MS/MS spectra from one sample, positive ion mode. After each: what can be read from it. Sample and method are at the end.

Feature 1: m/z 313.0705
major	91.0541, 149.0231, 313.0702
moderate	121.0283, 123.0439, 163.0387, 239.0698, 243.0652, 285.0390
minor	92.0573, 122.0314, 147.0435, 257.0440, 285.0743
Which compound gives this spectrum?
Composition C17H13O6+; not identified further. Another ion of the same compound would help confirm this. Estimated probability 0.96. Retention 588 s.
Fragment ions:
  313.0702 precursor
  285.0390 C15H9O6+ loss of C2H4
  243.0652 C14H11O4+ loss of C3H2O2
  239.0698 C15H11O3+ loss of C2H2O3
  163.0387 C9H7O3+
  149.0231 C8H5O3+
  123.0439 C7H7O2+
  121.0283 C7H5O2+
  91.0541 C7H7+

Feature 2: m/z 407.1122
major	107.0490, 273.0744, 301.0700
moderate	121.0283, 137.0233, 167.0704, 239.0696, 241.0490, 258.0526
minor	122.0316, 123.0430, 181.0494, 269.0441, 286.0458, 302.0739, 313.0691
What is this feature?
Tentative composition C23H19O7+. Estimated probability 0.75. Retention 589 s.
Fragment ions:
  313.0691 C17H13O6+ loss of C6H6O
  301.0700 C16H13O6+
  273.0744 C15H13O5+
  258.0526 C14H10O5+•
  241.0490 C14H9O4+
  239.0696 C15H11O3+
  167.0704 C9H11O3+
  137.0233 C7H5O3+
  121.0283 C7H5O2+
  107.0490 C7H7O+

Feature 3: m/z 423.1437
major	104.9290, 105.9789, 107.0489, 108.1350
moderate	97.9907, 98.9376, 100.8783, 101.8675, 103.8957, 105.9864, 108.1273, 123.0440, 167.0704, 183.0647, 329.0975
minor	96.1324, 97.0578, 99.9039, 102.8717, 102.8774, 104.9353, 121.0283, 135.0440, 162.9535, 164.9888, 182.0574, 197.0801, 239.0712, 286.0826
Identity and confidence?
Composition C24H23O7+; not identified further. Another ion of the same compound would help confirm this. Estimated probability 0.94. Retention 590 s.
Fragment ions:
  197.0801 C10H13O4+
  183.0647 C9H11O4+
  167.0704 C9H11O3+
  135.0440 C8H7O2+
  123.0440 C7H7O2+
  121.0283 C7H5O2+
  107.0489 C7H7O+

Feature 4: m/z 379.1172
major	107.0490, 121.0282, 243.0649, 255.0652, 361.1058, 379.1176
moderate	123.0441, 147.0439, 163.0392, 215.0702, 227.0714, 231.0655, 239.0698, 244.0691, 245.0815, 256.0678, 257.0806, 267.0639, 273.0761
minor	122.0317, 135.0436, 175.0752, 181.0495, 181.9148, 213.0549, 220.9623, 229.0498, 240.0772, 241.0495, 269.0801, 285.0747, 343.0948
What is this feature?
Composition C22H19O6+; not identified further. Estimated probability 0.96. Retention 591 s.
Fragment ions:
  379.1176 precursor
  361.1058 C22H17O5+ loss of H2O
  285.0747 C16H13O5+ loss of C6H6O
  273.0761 C15H13O5+
  267.0639 C16H11O4+
  257.0806 C15H13O4+
  255.0652 C15H11O4+
  243.0649 C14H11O4+
  239.0698 C15H11O3+
  231.0655 C13H11O4+
  229.0498 C13H9O4+
  215.0702 C13H11O3+
  213.0549 C13H9O3+
  175.0752 C11H11O2+
  163.0392 C9H7O3+
  147.0439 C9H7O2+
  135.0436 C8H7O2+
  123.0441 C7H7O2+
  121.0282 C7H5O2+
  107.0490 C7H7O+

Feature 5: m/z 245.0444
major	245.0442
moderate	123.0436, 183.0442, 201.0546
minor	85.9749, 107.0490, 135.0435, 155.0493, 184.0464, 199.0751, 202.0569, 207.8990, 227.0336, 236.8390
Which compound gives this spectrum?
C13H9O5+; most likely C13H8O5 as [M+H]+. No structure assigned. Estimated probability 0.88. Retention 593 s.
Structure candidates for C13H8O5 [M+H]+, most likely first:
  0.47 Urolithin C, O=c1oc2cc(O)ccc2c2cc(O)c(O)cc12
  0.07 4,9,10-trihydroxybenzo[c]chromen-6-one, O=c1oc2c(O)cccc2c2c(O)c(O)ccc12
  0.46 something else
Fragment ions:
  245.0442 precursor
  227.0336 C13H7O4+ loss of H2O
  201.0546 C12H9O3+ loss of CO2
  183.0442 C12H7O2+ loss of CH2O3
  155.0493 C11H7O+ loss of C2H2O4

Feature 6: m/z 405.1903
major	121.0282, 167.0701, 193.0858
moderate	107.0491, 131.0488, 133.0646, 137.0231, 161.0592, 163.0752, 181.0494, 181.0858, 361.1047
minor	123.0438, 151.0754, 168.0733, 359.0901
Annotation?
Composition C22H29O7+; not identified further. Estimated probability 1.00. Retention 595 s.
Fragment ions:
  193.0858 C11H13O3+
  181.0858 C10H13O3+
  181.0494 C9H9O4+
  167.0701 C9H11O3+
  163.0752 C10H11O2+
  161.0592 C10H9O2+
  137.0231 C7H5O3+
  133.0646 C9H9O+
  131.0488 C9H7O+
  121.0282 C7H5O2+
  107.0491 C7H7O+

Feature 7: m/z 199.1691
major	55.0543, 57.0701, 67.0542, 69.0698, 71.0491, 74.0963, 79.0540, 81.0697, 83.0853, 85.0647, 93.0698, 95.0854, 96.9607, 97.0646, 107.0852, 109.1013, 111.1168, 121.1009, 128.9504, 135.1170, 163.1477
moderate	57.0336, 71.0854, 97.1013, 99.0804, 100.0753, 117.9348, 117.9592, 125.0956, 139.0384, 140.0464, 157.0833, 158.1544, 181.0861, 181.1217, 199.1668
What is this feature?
C12H23O2+; most likely C12H22O2 as [M+H]+. No structure assigned. Estimated probability 0.91. Retention 596 s.
Fragment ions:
  199.1668 precursor
  163.1477 C12H19+ loss of 2 H2O
  135.1170 C10H15+ loss of C2H8O2
  125.0956 C8H13O+ loss of C4H10O
  121.1009 C9H13+ loss of C3H10O2
  111.1168 C8H15+ loss of C4H8O2
  109.1013 C8H13+ loss of C4H10O2
  107.0852 C8H11+ loss of C4H12O2
  99.0804 C6H11O+
  97.1013 C7H13+
  97.0646 C6H9O+
  95.0854 C7H11+
  93.0698 C7H9+
  85.0647 C5H9O+
  83.0853 C6H11+
  81.0697 C6H9+
  79.0540 C6H7+
  71.0854 C5H11+
  71.0491 C4H7O+
  69.0698 C5H9+
  67.0542 C5H7+
  57.0701 C4H9+
  57.0336 C3H5O+
  55.0543 C4H7+

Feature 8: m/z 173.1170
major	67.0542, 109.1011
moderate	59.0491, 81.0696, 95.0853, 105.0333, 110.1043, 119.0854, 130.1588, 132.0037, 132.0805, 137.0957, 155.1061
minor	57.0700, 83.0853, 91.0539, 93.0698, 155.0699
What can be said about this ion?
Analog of FA 9:2; mass difference +18.0106, +H2O. Ion formula C9H17O3+. The formula is firmer than the structure. Retention 596 s.
Fragment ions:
  155.1061 C9H15O2+ loss of H2O
  137.0957 C9H13O+ loss of 2 H2O
  119.0854 C9H11+ loss of 3 H2O
  109.1011 C8H13+ loss of CH2O2 + H2O
  95.0853 C7H11+ loss of C2H6O3
  93.0698 C7H9+ loss of C2H8O3
  91.0539 C7H7+ loss of C2H10O3
  83.0853 C6H11+ loss of C3H6O3
  81.0696 C6H9+ loss of C3H8O3
  67.0542 C5H7+
  59.0491 C3H7O+
  57.0700 C4H9+

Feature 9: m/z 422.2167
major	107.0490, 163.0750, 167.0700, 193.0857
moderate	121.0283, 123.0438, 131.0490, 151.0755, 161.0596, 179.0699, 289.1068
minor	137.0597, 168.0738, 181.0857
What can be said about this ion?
C22H32NO7+; most likely C22H28O7 as [M+NH4]+. No structure assigned. Estimated probability 0.95. Retention 597 s.
Structure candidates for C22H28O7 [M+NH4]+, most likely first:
  0.13 COCC=Cc1ccc(OC(CO)Cc2cc(OC)c(O)c(OC)c2)c(OC)c1 (in silico)
  0.06 COCC=Cc1ccc(OC(CO)C(OC)c2ccc(O)c(OC)c2)c(OC)c1
  0.05 COCC=Cc1ccc(OC(COC)C(O)c2ccc(O)c(OC)c2)c(OC)c1
  0.76 something else
Fragment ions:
  289.1068 C16H17O5+
  193.0857 C11H13O3+
  179.0699 C10H11O3+
  167.0700 C9H11O3+
  163.0750 C10H11O2+
  161.0596 C10H9O2+
  151.0755 C9H11O2+
  131.0490 C9H7O+
  123.0438 C7H7O2+
  121.0283 C7H5O2+
  107.0490 C7H7O+

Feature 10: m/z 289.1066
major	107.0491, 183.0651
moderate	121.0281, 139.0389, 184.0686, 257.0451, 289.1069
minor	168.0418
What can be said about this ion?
Tentative composition C16H17O5+. Estimated probability 0.74. Retention 597 s.
Fragment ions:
  289.1069 precursor
  183.0651 C9H11O4+
  139.0389 C7H7O3+
  121.0281 C7H5O2+
  107.0491 C7H7O+

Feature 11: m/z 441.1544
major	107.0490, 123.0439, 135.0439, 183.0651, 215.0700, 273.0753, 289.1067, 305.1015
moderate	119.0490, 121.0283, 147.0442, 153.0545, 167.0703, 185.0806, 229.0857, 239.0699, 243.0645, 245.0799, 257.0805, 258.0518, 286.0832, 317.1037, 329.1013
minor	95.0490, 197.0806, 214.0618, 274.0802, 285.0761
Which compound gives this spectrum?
C24H25O8+; most likely C24H24O8 as [M+H]+. No structure assigned. Estimated probability 0.98. Retention 600 s.
Fragment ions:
  329.1013 C18H17O6+
  305.1015 C16H17O6+
  289.1067 C16H17O5+
  286.0832 C16H14O5+•
  285.0761 C16H13O5+
  273.0753 C15H13O5+
  258.0518 C14H10O5+•
  257.0805 C15H13O4+
  245.0799 C14H13O4+
  243.0645 C14H11O4+
  239.0699 C15H11O3+
  229.0857 C14H13O3+
  215.0700 C13H11O3+
  197.0806 C10H13O4+
  185.0806 C9H13O4+
  183.0651 C9H11O4+
  167.0703 C9H11O3+
  153.0545 C8H9O3+
  147.0442 C9H7O2+
  135.0439 C8H7O2+
  123.0439 C7H7O2+
  121.0283 C7H5O2+
  119.0490 C8H7O+
  107.0490 C7H7O+

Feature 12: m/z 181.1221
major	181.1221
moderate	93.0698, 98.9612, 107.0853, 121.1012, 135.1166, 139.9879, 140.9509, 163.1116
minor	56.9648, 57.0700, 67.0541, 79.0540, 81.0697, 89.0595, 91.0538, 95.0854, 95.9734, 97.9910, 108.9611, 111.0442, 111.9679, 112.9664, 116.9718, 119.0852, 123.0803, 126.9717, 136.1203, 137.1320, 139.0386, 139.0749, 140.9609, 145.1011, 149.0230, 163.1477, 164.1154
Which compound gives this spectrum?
C11H17O2+; most likely C11H16O2 as [M+H]+. No structure assigned. Estimated probability 0.94. Retention 608 s.
Structure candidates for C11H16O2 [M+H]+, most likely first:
  0.15 Dihydroactinidiolide, CC1(C)CCCC2(C)OC(=O)C=C12
  0.85 something else
Fragment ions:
  181.1221 precursor
  163.1116 C11H15O+ loss of H2O
  145.1011 C11H13+ loss of 2 H2O
  139.0749 C8H11O2+ loss of C3H6
  137.1320 C10H17+ loss of CO2
  135.1166 C10H15+ loss of CH2O2
  123.0803 C8H11O+ loss of C3H6O
  121.1012 C9H13+ loss of C2H4O2
  119.0852 C9H11+ loss of C2H6O2
  111.0442 C6H7O2+ loss of C5H10
  107.0853 C8H11+ loss of C3H6O2
  95.0854 C7H11+ loss of C4H6O2
  93.0698 C7H9+ loss of C4H8O2
  91.0538 C7H7+ loss of C4H10O2
  81.0697 C6H9+
  79.0540 C6H7+
  67.0541 C5H7+
  57.0700 C4H9+

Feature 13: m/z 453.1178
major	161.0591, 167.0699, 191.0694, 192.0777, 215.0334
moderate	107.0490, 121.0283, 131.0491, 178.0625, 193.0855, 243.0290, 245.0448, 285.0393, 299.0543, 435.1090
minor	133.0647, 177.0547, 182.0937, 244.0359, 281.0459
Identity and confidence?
Composition C24H21O9+; not identified further. Likely class: Benzodioxanes. Estimated probability 1.00. Retention 609 s.
Fragment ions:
  299.0543 C16H11O6+
  285.0393 C15H9O6+
  245.0448 C13H9O5+
  243.0290 C13H7O5+
  215.0334 C12H7O4+
  193.0855 C11H13O3+
  192.0777 C11H12O3+•
  191.0694 C11H11O3+
  177.0547 C10H9O3+
  167.0699 C9H11O3+
  161.0591 C10H9O2+
  133.0647 C9H9O+
  131.0491 C9H7O+
  121.0283 C7H5O2+
  107.0490 C7H7O+

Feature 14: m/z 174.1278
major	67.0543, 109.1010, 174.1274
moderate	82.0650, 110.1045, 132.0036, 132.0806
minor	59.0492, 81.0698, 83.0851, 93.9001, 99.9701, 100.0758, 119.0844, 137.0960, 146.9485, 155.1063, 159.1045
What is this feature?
Composition C12H16N+; not identified further. Estimated probability 0.99. Retention 615 s.
Fragment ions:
  174.1274 precursor
  132.0806 C9H10N+ loss of C3H6
  119.0844 C9H11+ loss of C3H5N
  109.1010 C8H13+ loss of C4H3N
  83.0851 C6H11+ loss of C6H5N
  82.0650 C5H8N+ loss of C7H8
  81.0698 C6H9+ loss of C6H7N
  67.0543 C5H7+

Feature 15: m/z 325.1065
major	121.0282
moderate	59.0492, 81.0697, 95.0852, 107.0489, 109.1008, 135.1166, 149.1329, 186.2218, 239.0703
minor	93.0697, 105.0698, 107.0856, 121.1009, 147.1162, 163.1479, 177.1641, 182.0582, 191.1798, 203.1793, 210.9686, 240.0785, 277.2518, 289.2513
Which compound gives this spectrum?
Tentative composition C19H17O5+. Estimated probability 0.85. Retention 616 s.
Fragment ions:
  239.0703 C15H11O3+ loss of C4H6O2
  121.0282 C7H5O2+
  107.0489 C7H7O+
  95.0852 C7H11+
  81.0697 C6H9+
  59.0492 C3H7O+

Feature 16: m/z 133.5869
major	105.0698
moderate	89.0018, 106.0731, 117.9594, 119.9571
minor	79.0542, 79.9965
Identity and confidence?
Unassigned. Retention 618 s.

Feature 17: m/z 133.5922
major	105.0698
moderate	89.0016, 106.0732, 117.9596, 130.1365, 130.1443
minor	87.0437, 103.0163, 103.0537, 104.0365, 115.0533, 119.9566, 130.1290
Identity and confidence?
No confident match or formula. Retention 619 s.

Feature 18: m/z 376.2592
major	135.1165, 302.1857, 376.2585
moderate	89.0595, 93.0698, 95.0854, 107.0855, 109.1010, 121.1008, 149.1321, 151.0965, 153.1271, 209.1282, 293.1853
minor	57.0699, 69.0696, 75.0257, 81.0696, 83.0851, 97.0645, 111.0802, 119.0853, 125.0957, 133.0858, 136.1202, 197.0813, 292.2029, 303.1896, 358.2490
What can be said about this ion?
C21H34N3O3+; most likely C21H33N3O3 as [M+H]+. No structure assigned. Estimated probability 0.96. Retention 626 s.
Structure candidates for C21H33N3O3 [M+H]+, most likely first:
  0.39 CC(C)(C)C(=O)Nc1cc(NC(=O)C(C)(C)C)cc(NC(=O)C(C)(C)C)c1
  0.05 N-[3,5-bis(2-methylbutanoylamino)phenyl]-2-methylbutanamide, CCC(C)C(=O)Nc1cc(NC(=O)C(C)CC)cc(NC(=O)C(C)CC)c1
  0.56 something else
Fragment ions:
  376.2585 precursor
  358.2490 C21H32N3O2+ loss of H2O
  302.1857 C17H24N3O2+ loss of C4H10O
  293.1853 C16H25N2O3+ loss of C5H9N
  292.2029 C18H28O3+•
  209.1282 C11H17N2O2+
  153.1271 C10H17O+
  149.1321 C11H17+
  135.1165 C10H15+
  125.0957 C8H13O+
  121.1008 C9H13+
  119.0853 C9H11+
  109.1010 C8H13+
  107.0855 C8H11+
  97.0645 C6H9O+
  95.0854 C7H11+
  93.0698 C7H9+
  83.0851 C6H11+
  81.0696 C6H9+
  69.0696 C5H9+
  57.0699 C4H9+

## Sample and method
Listed for the study as a whole: Aspergillaceae sp., Meruliaceae sp.
Instrument: Q Exactive Plus
Study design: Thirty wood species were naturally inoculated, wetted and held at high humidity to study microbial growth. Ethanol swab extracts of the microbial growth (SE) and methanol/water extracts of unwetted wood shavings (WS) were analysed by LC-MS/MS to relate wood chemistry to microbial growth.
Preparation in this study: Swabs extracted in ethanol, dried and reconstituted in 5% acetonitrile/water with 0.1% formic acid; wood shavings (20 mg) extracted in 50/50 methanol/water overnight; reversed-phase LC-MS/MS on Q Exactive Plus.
Material: unwetted wood shavings
Extract: 50/50 methanol/water
Title: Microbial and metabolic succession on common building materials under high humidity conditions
Tags: metabolomics, built environment, wood
Accession: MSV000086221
